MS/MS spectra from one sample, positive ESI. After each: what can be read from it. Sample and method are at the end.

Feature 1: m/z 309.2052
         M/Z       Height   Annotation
     291.194         1.00  C18H27O3+
     111.080         0.69    C7H11O+
     273.184         0.52  C18H25O2+
      81.070         0.41      C6H9+
     249.031         0.34
     119.085         0.32     C9H11+
      95.085         0.29     C7H11+
     125.096         0.28    C8H13O+
     267.041         0.28
     107.085         0.27     C8H11+
Result: Composition C18H29O4+; not identified further. Confidence 0.99. Elutes at 5.1 min.

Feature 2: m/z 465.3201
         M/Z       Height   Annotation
     287.200         1.00  C19H27O2+
     305.210         0.97  C19H29O3+
     447.309         0.37  C27H43O5+
     269.190         0.20
     173.132         0.18    C13H17+
     465.322         0.16 C27H45O6+ (precursor)
      85.065         0.13     C5H9O+
     145.101         0.13    C11H13+
     251.179         0.13    C19H23+
     113.059         0.11    C6H9O2+
Result: Composition C27H45O6+; not identified further. Class: Steroids and steroid derivatives. Confidence 1.00. Elutes at 5.1 min.

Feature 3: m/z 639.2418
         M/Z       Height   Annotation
     519.201         1.00  C30H31O8+
     537.211         0.89  C30H33O9+
     639.241         0.86 C34H39O12+ (precursor)
     579.221         0.85 C32H35O10+
     259.096         0.80  C15H15O4+
     491.206         0.69  C29H31O7+
     551.227         0.56  C31H35O9+
     473.195         0.53  C29H29O6+
     561.210         0.49  C32H33O9+
     501.190         0.46  C30H29O7+
Result: C34H38O12, [M+H]+, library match (level 2). SMILES C1CCC2(C=C3C(=CO2)C(=O)C(C)(OC(C)=O)C(=O)C3=C2C(=O)C(C)(OC(C)=O)C(=O)C3=COC4(CCCC(C)O4)CC32)OC1C. Elutes at 5.1 min.

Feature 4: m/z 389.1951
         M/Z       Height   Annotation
     271.132         1.00  C17H19O3+
     245.117         0.79  C15H17O3+
     371.185         0.76  C22H27O5+
     285.148         0.72  C18H21O3+
     311.163         0.71  C20H23O3+
     353.174         0.71  C22H25O4+
     327.158         0.64  C20H23O4+
     345.169         0.54  C20H25O5+
     287.127         0.42  C17H19O4+
     229.122         0.29  C15H17O2+
Result: Composition C22H29O6+; not identified further. Confidence 1.00. Elutes at 5.2 min.

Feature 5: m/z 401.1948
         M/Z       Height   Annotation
     383.184         1.00  C23H27O5+
     401.195         0.67 C23H29O6+ (precursor)
     327.122         0.56  C19H19O5+
     355.189         0.32  C22H27O4+
     384.187         0.17
     283.132         0.16  C18H19O3+
     299.127         0.14  C18H19O4+
     341.173         0.12  C21H25O4+
     111.080         0.09    C7H11O+
     328.125         0.07
Result: Composition C23H29O6+; not identified further. Confidence 1.00. Elutes at 5.2 min.

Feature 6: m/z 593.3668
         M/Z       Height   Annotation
     271.205         1.00   C19H27O+
     413.304         0.43  C27H41O3+
     253.194         0.41    C19H25+
     431.314         0.41  C27H43O4+
     355.262         0.12  C24H35O2+
     272.208         0.10
     157.101         0.10    C12H13+
      85.028         0.09    C4H5O2+
     121.101         0.08     C9H13+
     414.307         0.07
Result: C33H53O9+; most likely C33H52O9 as [M+H]+. No structure assigned. Class: Steroids and steroid derivatives. Confidence 0.93. Elutes at 5.2 min.

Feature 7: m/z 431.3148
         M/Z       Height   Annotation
     271.205         1.00   C19H27O+
     253.194         0.49    C19H25+
     413.304         0.32
     157.101         0.15    C12H13+
     431.315         0.13 C27H43O4+ (precursor)
     272.208         0.13
     121.101         0.11     C9H13+
     355.262         0.09
     147.116         0.09    C11H15+
     159.116         0.09    C12H15+
Result: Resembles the [M+H]+ spectrum of diosgenin (CC1CCC2(OC1)OC1CC3C4CC=C5CC(O)CCC5(C)C4CCC3(C)C1C2C, m/z 415.3207); the precursor differs by +O. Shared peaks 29, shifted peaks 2. So [M+H]+ of C27H42O4. Reads as an extra oxygen (hydroxylated or oxidized form). The scaffold is a hypothesis. Possibly an in-source product of scan 6. Elutes at 5.2 min.

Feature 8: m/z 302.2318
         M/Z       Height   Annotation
      86.096         1.00    C5H12N+
     132.102         0.91  C6H14NO2+
      69.070         0.81      C5H9+
     284.221         0.70 C16H30NO3+
      83.085         0.33     C6H11+
     153.127         0.29   C10H17O+
     125.132         0.27     C9H17+
     240.232         0.21  C15H30NO+
      95.085         0.15     C7H11+
     238.216         0.14  C15H28NO+
Result: C16H32NO4+; most likely C16H31NO4 as [M+H]+. No structure assigned. Class: Carboxylic acids and derivatives. Confidence 0.94. Elutes at 5.3 min.

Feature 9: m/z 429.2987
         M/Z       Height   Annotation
     269.189         1.00   C19H25O+
     411.288         0.29  C27H39O3+
     429.299         0.26 C27H41O4+ (precursor)
      97.065         0.14     C6H9O+
     353.247         0.14  C24H33O2+
     270.193         0.13
      85.065         0.09     C5H9O+
     113.059         0.09    C6H9O2+
     412.289         0.09
     173.132         0.08    C13H17+
Result: Composition C27H41O4+; not identified further. Class: Steroids and steroid derivatives. Confidence 1.00. Elutes at 5.3 min.

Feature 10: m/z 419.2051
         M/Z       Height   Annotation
     387.179         1.00  C22H27O6+
     271.095         0.77  C16H15O4+
     369.169         0.66  C22H25O5+
     287.127         0.60  C17H19O4+
     297.148         0.35  C19H21O3+
     271.131         0.34  C17H19O3+
     325.143         0.30  C20H21O4+
     243.101         0.25  C15H15O3+
     341.174         0.24  C21H25O4+
     285.112         0.23  C17H17O4+
Result: C23H31O7+; most likely C23H30O7 as [M+H]+. No structure assigned. Confidence 0.99. Elutes at 5.3 min.

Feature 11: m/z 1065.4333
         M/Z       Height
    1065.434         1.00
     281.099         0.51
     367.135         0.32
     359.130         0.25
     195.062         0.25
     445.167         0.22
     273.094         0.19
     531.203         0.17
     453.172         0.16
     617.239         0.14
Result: Unknown. Elutes at 5.4 min.

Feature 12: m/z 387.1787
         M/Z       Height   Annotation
     387.178         1.00 C22H27O6+ (precursor)
     287.127         0.61  C17H19O4+
     285.111         0.54  C17H17O4+
     369.168         0.49  C22H25O5+
     245.117         0.41  C15H17O3+
     271.096         0.39  C16H15O4+
     327.158         0.38  C20H23O4+
     243.101         0.24  C15H15O3+
     345.168         0.21  C20H25O5+
     273.111         0.19  C16H17O4+
Result: Composition C22H27O6+; not identified further. Confidence 1.00. Elutes at 5.5 min.

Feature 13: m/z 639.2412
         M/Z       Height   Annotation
     639.241         1.00 C34H39O12+ (precursor)
     259.096         0.77  C15H15O4+
     551.227         0.66  C31H35O9+
     579.221         0.63 C32H35O10+
     537.211         0.56  C30H33O9+
     509.216         0.56  C29H33O8+
     597.232         0.52 C32H37O11+
     491.207         0.50  C29H31O7+
     519.200         0.42  C30H31O8+
     561.210         0.36  C32H33O9+
Result: [M+H]+ of C34H38O12; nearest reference C1(C)(OC(C)=O)C(=O)C2=COC3(C=C2C(=C2C(=O)C(C)(OC(C)=O)C(=O)C4=COC5(CCCC(C)O5)CC42)C1=O)CCCC(C)O3, or a close isomer. Elutes at 5.5 min.

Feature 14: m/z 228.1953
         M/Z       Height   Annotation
      95.085         1.00     C7H11+
     175.148         0.72    C13H19+
     109.101         0.67     C8H13+
      83.085         0.48     C6H11+
      81.070         0.40      C6H9+
     193.158         0.32   C13H21O+
      97.101         0.32     C7H13+
      67.054         0.27      C5H7+
      69.070         0.21      C5H9+
     133.101         0.20    C10H13+
Result: Composition C13H26NO2+; not identified further. Class: Fatty Acyls. Confidence 1.00. Elutes at 5.5 min.

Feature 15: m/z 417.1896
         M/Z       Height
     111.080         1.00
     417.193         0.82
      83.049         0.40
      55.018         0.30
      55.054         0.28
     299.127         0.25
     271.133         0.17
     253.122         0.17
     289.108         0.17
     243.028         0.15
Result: No confident match or formula. Elutes at 5.5 min.

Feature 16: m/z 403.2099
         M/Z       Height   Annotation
     287.127         1.00  C17H19O4+
     403.212         0.50 C23H31O6+ (precursor)
     327.158         0.44  C20H23O4+
     288.133         0.25
     231.065         0.18  C13H11O4+
     261.075         0.16  C14H13O5+
     371.186         0.16  C22H27O5+
     285.148         0.13  C18H21O3+
     255.101         0.13  C16H15O3+
     111.080         0.11    C7H11O+
Result: C23H31O6+; most likely C23H30O6 as [M+H]+. No structure assigned. Confidence 0.94. Elutes at 5.5 min.

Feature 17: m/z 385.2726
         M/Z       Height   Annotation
     107.085         1.00     C8H11+
      95.085         0.96     C7H11+
      81.070         0.88      C6H9+
     385.273         0.74 C25H37O3+ (precursor)
      93.070         0.70      C7H9+
     121.101         0.68     C9H13+
     109.101         0.66     C8H13+
     135.116         0.58    C10H15+
     119.085         0.55     C9H11+
     149.132         0.50    C11H17+
Result: [M+H-H2O]+, C25H38O4, CC1=CCC2(C)C(=O)C(O)=C(C(C)CO)C2CC=C(C)C(O)CCC(C)=CCC1, terpestacin [level 2]. Belongs to Organooxygen compounds. Elutes at 5.6 min.

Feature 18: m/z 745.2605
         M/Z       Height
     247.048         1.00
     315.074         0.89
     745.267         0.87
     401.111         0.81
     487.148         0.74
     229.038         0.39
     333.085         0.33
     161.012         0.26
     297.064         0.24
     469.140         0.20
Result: No annotation. Elutes at 5.6 min.

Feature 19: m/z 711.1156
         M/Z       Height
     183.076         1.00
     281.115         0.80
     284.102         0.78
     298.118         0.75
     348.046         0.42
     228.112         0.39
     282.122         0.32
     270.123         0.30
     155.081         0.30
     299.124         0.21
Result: Composition C21H29N8O16P2+; not identified further. Confidence 1.00. Elutes at 5.6 min.

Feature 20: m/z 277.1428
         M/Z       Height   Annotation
     137.059         1.00    C8H9O2+
     231.137         0.29  C15H19O2+
     207.065         0.22  C11H11O4+
     249.148         0.16  C15H21O3+
     175.075         0.13  C11H11O2+
     181.049         0.11    C9H9O4+
     259.132         0.11  C16H19O3+
     163.075         0.07  C10H11O2+
     193.085         0.07  C11H13O3+
     107.085         0.06     C8H11+
Result: Composition C16H21O4+; not identified further. Confidence 1.00. Elutes at 5.7 min.

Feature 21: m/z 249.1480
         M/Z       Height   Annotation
     137.059         1.00    C8H9O2+
     231.137         0.21  C15H19O2+
     249.148         0.11 C15H21O3+ (precursor)
     175.075         0.10  C11H11O2+
     107.085         0.07     C8H11+
     189.091         0.05  C12H13O2+
     111.080         0.04    C7H11O+
     193.086         0.04  C11H13O3+
     151.039         0.04    C8H7O3+
     138.063         0.03
Result: Composition C15H21O3+; not identified further. Confidence 1.00. Co-elutes with scan 20, which gives this ion as a fragment: possibly formed in the source. Elutes at 5.7 min.

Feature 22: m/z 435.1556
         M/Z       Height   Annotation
     417.145         1.00 C23H26ClO5+
     361.083         0.55 C19H18ClO5+
     435.155         0.50 C23H28ClO6+ (precursor)
     389.151         0.23 C22H26ClO4+
     418.148         0.15
     317.093         0.10 C18H18ClO3+
     333.088         0.07 C18H18ClO4+
     362.086         0.07
     343.072         0.05
     388.106         0.04
Result: C23H28ClO6+; most likely C23H27ClO6 as [M+H]+. No structure assigned. Confidence 0.99. Elutes at 5.7 min.
Candidates for C23H27ClO6 [M+H]+, with the chance of each: chaetomugilin D, CCC(C)C=CC1=CC2=C(Cl)C(=O)C3(C)OC4(O)C(C)C(C)OC(=O)C4C3C2=CO1: 8%; CCC(C)C=CC1=CC2=C(Cl)C(=O)C3OC4(O)C(C)C(C)OC(=O)C4(C)C3C2=CO1: 3%; none of these: 89%

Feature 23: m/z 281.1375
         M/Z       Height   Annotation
     135.080         1.00    C9H11O+
     107.085         0.40     C8H11+
      69.033         0.37     C4H5O+
      83.049         0.13     C5H7O+
      57.034         0.12     C3H5O+
      85.028         0.11    C4H5O2+
     129.054         0.11    C6H9O3+
     111.044         0.10    C6H7O2+
     147.065         0.09   C6H11O4+
     244.133         0.09
Result: Composition C15H21O5+; not identified further. Confidence 1.00. Elutes at 5.8 min.
Candidates for C15H22O6 [M+H-H2O]+, with the chance of each: Cc1ccc(C2OC(CO)C(O)C(C(O)CO)O2)cc1C: 27%; Cc1ccc(C2OCC(O)C(C(O)C(O)CO)O2)cc1C: 9%; Cc1ccc(C2OCC(O)C(C(O)C(O)CO)O2)c(C)c1: 7%; none of these: 57%

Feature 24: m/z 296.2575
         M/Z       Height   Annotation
     250.252         1.00   C17H32N+
     296.257         0.36 C18H34NO2+ (precursor)
      95.085         0.36     C7H11+
      81.070         0.27      C6H9+
      67.054         0.18      C5H7+
     109.101         0.15     C8H13+
     121.101         0.12     C9H13+
     135.116         0.12    C10H15+
      69.070         0.11      C5H9+
     251.256         0.11
Result: Composition C18H34NO2+; not identified further. Confidence 0.99. Elutes at 5.8 min.
Candidates, with the chance of each: 2-aminooctadeca-9,12-dienoic acid, CCCCCC=CCC=CCCCCCCC(N)C(=O)O as [M+H]+: 21%; CCCCCCC=CCCCCCCCC(O)C(N)C(=O)O as [M+H-H2O]+ (in silico): 4%; 2-amino-12-hydroxyoctadec-9-enoic acid, CCCCCCC(O)CC=CCCCCCCC(N)C(=O)O as [M+H-H2O]+: 3%; none of these: 72%

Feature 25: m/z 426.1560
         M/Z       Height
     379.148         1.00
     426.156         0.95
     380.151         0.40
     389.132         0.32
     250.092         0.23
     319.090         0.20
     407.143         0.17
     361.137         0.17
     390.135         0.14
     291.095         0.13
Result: No annotation. Elutes at 5.8 min.

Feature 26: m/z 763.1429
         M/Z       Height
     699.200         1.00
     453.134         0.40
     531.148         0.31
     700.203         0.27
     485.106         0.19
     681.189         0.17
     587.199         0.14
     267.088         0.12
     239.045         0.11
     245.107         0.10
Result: Not annotated. Elutes at 5.8 min.

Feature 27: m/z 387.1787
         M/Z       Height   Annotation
     287.127         1.00  C17H19O4+
     243.101         0.75  C15H15O3+
     331.116         0.71  C18H19O6+
     351.121         0.60
     387.179         0.56 C22H27O6+ (precursor)
     327.122         0.49  C19H19O5+
     311.163         0.47  C20H23O3+
     323.163         0.44  C21H23O3+
     285.148         0.35  C18H21O3+
     369.169         0.35  C22H25O5+
Result: Composition C22H27O6+; not identified further. Confidence 0.98. Elutes at 5.8 min.

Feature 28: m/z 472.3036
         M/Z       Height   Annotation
     220.169         1.00  C14H22NO+
     139.111         0.37    C9H15O+
     454.294         0.35 C28H40NO4+
     107.085         0.15     C8H11+
     151.111         0.14   C10H15O+
     111.080         0.13    C7H11O+
     221.173         0.12
     455.297         0.06
     235.132         0.05  C14H19O3+
      83.049         0.05     C5H7O+
Result: Tentative composition C28H42NO5+. Confidence 0.78. Elutes at 5.9 min.

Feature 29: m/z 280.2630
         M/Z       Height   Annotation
     280.263         1.00 C18H34NO+ (precursor)
      95.085         0.11     C7H11+
      81.070         0.11      C6H9+
      67.054         0.09      C5H7+
      69.070         0.08      C5H9+
     250.252         0.07   C17H32N+
      83.085         0.06     C6H11+
     109.101         0.06     C8H13+
     262.252         0.05   C18H32N+
      93.070         0.04      C7H9+
Result: Composition C18H34NO+; not identified further. Confidence 0.99. Elutes at 5.9 min.

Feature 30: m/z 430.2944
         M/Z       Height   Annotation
     214.107         1.00 C10H16NO4+
     220.169         0.85  C14H22NO+
     412.284         0.84 C26H38NO3+
     111.080         0.55    C7H11O+
     147.117         0.45    C11H15+
     133.101         0.32    C10H13+
     170.117         0.29  C9H16NO2+
      83.049         0.29     C5H7O+
      69.033         0.27     C4H5O+
     182.117         0.25 C10H16NO2+
Result: Composition C26H40NO4+; not identified further. Confidence 1.00. Elutes at 6.0 min.

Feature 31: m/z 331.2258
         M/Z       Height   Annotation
     149.059         1.00    C9H9O2+
     109.101         0.35     C8H13+
     313.216         0.18  C21H29O2+
     331.226         0.16 C21H31O3+ (precursor)
      95.049         0.15     C6H7O+
     135.117         0.15    C10H15+
     191.179         0.14    C14H23+
     141.054         0.14    C7H9O3+
     123.044         0.12    C7H7O2+
      95.085         0.12     C7H11+
Result: Composition C21H31O3+; not identified further. Class: Prenol lipids. Confidence 1.00. Elutes at 6.0 min.

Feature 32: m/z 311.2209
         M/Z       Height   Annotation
      99.080         1.00    C6H11O+
     265.216         0.92  C17H29O2+
     111.080         0.90    C7H11O+
      71.085         0.70     C5H11+
     311.222         0.41 C18H31O4+ (precursor)
      55.018         0.24     C3H3O+
      67.054         0.21      C5H7+
     293.076         0.21
      95.085         0.21     C7H11+
     293.211         0.19  C18H29O3+
Result: Composition C18H31O4+; not identified further. Confidence 1.00. Elutes at 6.0 min.

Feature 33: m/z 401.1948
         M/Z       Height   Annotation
     401.196         1.00 C23H29O6+ (precursor)
     383.185         0.98  C23H27O5+
     111.080         0.71    C7H11O+
     285.112         0.37  C17H17O4+
     357.169         0.36  C21H25O5+
     355.190         0.36  C22H27O4+
     255.137         0.30  C17H19O2+
     259.060         0.29  C14H11O5+
     373.201         0.28  C22H29O5+
     329.174         0.28  C20H25O4+
Result: Composition C23H29O6+; not identified further. Confidence 1.00. Elutes at 6.0 min.

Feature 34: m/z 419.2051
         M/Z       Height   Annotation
     197.081         1.00  C10H13O4+
     111.080         0.60    C7H11O+
     269.117         0.41  C17H17O3+
     151.075         0.22   C9H11O2+
     223.132         0.21  C13H19O3+
     245.117         0.21  C15H17O3+
      55.018         0.19     C3H3O+
     303.122         0.19  C17H19O5+
     287.127         0.19  C17H19O4+
      83.049         0.19     C5H7O+
Result: Composition C23H31O7+; not identified further. Confidence 0.99. Elutes at 6.0 min.

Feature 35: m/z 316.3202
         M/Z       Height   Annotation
     316.320         1.00 C19H42NO2+ (precursor)
     106.086         0.25
      88.076         0.10
      57.070         0.07      C4H9+
      71.085         0.05     C5H11+
      85.101         0.03     C6H13+
      70.065         0.03
     111.080         0.01    C7H11O+
Result: Composition C19H42NO2+; not identified further. Confidence 1.00. Elutes at 6.0 min.

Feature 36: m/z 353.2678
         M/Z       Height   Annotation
     261.221         1.00   C18H29O+
      81.070         0.63      C6H9+
      95.085         0.62     C7H11+
     243.210         0.42    C18H27+
      67.054         0.41      C5H7+
     121.101         0.35     C9H13+
      93.070         0.35      C7H9+
     135.117         0.32    C10H15+
     107.085         0.32     C8H11+
     149.132         0.30    C11H17+
Result: Lipid MG 18:3 (C21H36O4, [M+H]+); chains and positions are not fixed. Confidence 0.93. Elutes at 6.0 min.

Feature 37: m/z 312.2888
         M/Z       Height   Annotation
     294.278         1.00  C19H36NO+
      86.060         0.74    C4H8NO+
      95.085         0.22     C7H11+
      69.070         0.18      C5H9+
      81.070         0.17      C6H9+
     109.101         0.13     C8H13+
      83.085         0.13     C6H11+
     295.282         0.12
     264.268         0.12   C18H34N+
      97.101         0.10     C7H13+
Result: Composition C19H38NO2+; not identified further. Confidence 1.00. Elutes at 6.1 min.

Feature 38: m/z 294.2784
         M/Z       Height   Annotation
     294.278         1.00 C19H36NO+ (precursor)
      86.060         0.77    C4H8NO+
      95.085         0.23     C7H11+
      69.070         0.18      C5H9+
      81.070         0.18      C6H9+
     109.101         0.14     C8H13+
      83.085         0.12     C6H11+
      67.054         0.11      C5H7+
     264.268         0.10   C18H34N+
      97.101         0.08     C7H13+
Result: Composition C19H36NO+; not identified further. Confidence 0.99. Elutes at 6.1 min.

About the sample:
Organism: Alternaria
MS platform: Q Exactive
Study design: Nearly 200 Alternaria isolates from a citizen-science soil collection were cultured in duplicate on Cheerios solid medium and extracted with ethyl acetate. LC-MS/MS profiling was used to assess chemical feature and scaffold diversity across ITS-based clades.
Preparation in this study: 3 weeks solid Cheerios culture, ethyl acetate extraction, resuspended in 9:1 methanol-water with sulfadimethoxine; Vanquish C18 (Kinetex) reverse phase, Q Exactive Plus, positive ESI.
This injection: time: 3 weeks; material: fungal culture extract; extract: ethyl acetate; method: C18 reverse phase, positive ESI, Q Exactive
Project: Chemical and Genetic Fungal Diversity
Repository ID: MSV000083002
